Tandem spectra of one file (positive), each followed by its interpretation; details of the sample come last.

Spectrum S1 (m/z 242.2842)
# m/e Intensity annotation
57.070 0.27 C4H9+
71.086 0.20 C5H11+
85.101 0.13 C6H13+
99.117 0.01
242.284 1.00 C16H36N+ (precursor)
Annotation: Ion formula C16H36N+; adduct and structure open. Class: Organonitrogen compounds. Retention time: 5.2 min.

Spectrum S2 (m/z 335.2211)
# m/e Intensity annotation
71.086 0.04 C5H11+
93.070 0.06 C7H9+
107.086 0.04 C8H11+
111.044 0.12 C6H7O2+
125.060 0.06 C7H9O2+
149.096 0.04 C10H13O+
167.107 0.21 C10H15O2+
169.122 0.04 C10H17O2+
317.211 0.22 C20H29O3+
335.221 1.00 C20H31O4+ (precursor)
Annotation: Ion formula C20H31O4+; adduct and structure open. Retention time: 5.3 min.

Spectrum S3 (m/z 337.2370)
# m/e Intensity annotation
71.086 0.16 C5H11+
81.070 0.07 C6H9+
85.028 0.04
99.080 0.14 C6H11O+
109.065 0.04 C7H9O+
123.117 0.04 C9H15+
169.122 1.00 C10H17O2+
221.154 0.03
319.227 0.10 C20H31O3+
337.237 0.16 C20H33O4+ (precursor)
Annotation: Ion formula C20H33O4+; adduct and structure open. Retention time: 5.5 min.

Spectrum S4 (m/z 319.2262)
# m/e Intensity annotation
71.086 0.48 C5H11+
99.080 0.37 C6H11O+
109.065 0.24 C7H9O+
123.080 0.05 C8H11O+
165.127 0.08 C11H17O+
193.159 0.11 C13H21O+
221.154 0.15 C14H21O2+
291.231 0.06 C19H31O2+
301.216 0.07 C20H29O2+
319.227 1.00 C20H31O3+ (precursor)
Annotation: Ion formula C20H31O3+; adduct and structure open. Retention time: 5.5 min.

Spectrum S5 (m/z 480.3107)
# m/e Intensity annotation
71.086 0.10 C5H11+
99.080 0.09 C6H11O+
121.065 0.18 C8H9O+
147.080 0.04 C10H11O+
161.096 0.08 C11H13O+
166.123 0.25 C10H16NO+
187.112 0.12 C13H15O+
210.113 0.05 C11H16NO3+
312.195 0.22 C20H26NO2+
480.311 1.00 C30H42NO4+ (precursor)
Annotation: Ion formula C30H42NO4+; adduct and structure open. Retention time: 5.6 min.

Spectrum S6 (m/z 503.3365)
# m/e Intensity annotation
71.086 0.13 C5H11+
99.080 0.09 C6H11O+
111.044 0.10 C6H7O2+
167.107 0.37 C10H15O2+
169.122 0.22 C10H17O2+
181.122 0.09 C11H17O2+
191.143 0.06 C13H19O+
317.211 0.22 C20H29O3+
335.222 0.80 C20H31O4+
503.337 1.00 C30H47O6+ (precursor)
Annotation: C30H47O6+; most likely C30H46O6 as [M+H]+. No structure assigned. Retention time: 5.6 min.

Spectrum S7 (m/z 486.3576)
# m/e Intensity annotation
180.138 0.03 C11H18NO+
220.170 0.03 C14H22NO+
230.154 0.05 C15H20NO+
244.170 0.03 C16H22NO+
248.164 0.08 C15H22NO2+
300.232 0.22 C20H30NO+
316.227 0.03 C20H30NO2+
318.243 0.41 C20H32NO2+
468.348 0.03 C30H46NO3+
486.358 1.00 C30H48NO4+ (precursor)
Annotation: Ion formula C30H48NO4+; adduct and structure open. Retention time: 5.6 min.

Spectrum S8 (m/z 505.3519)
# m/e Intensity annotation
69.034 0.07 C4H5O+
71.086 0.17 C5H11+
99.080 0.12 C6H11O+
169.122 0.14 C10H17O2+
181.122 0.45 C11H17O2+
237.148 0.07 C14H21O3+
238.152 0.05
319.227 0.20 C20H31O3+
487.342 0.22 C30H47O5+
505.352 1.00 C30H49O6+ (precursor)
Annotation: Ion formula C30H49O6+; adduct and structure open. Retention time: 5.8 min.

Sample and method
Sample origin: Methylobacter tundripaludum
MS platform: Q-Exactive
Preparation in this study: Q-Exactive LC-MS/MS with collision energy 15 or stepped; HPLC fractions of extract re-analysed.
Sample: method: stepped collision energy
Project: Methylobacter Natural Product Discovery
